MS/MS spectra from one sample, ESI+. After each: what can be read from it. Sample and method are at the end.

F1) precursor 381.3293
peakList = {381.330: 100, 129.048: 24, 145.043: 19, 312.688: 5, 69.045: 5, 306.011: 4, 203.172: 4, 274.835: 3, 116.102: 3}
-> Unassigned. It comes off at 615 s.

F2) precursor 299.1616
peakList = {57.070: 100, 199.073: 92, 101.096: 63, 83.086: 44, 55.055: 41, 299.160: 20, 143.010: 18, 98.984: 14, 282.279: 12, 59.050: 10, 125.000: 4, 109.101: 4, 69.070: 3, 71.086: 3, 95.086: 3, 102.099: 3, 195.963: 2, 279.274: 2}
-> Putatively Bis(2-butoxyethyl) hydrogen phosphate (C12H27O6P, [M+H]+): CCCCOCCOP(=O)(O)OCCOCCCC. It comes off at 634 s.
Peak assignments: 299.160 = C12H28O6P+ precursor; 199.073 = C6H16O5P+ (piece *OP(=O)(O)OCCOCCCC); 143.010 = C2H8O5P+ (C10H20O lost); 101.096 = C6H13O+ (piece *CCOCCCC); 98.984 = H4O4P+; 83.086 = C6H11+; 59.050 = C3H7O+; 57.070 = C4H9+ (piece *CCCC); 55.055 = C4H7+

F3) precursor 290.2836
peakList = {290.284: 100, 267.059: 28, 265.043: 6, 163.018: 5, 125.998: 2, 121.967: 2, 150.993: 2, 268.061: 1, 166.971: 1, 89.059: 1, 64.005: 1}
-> No annotation. It comes off at 326 s.

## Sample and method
Acquired on: Q Exactive
Sample: run type: blank
Dataset: ABX 3D Mouse Plates 22-28
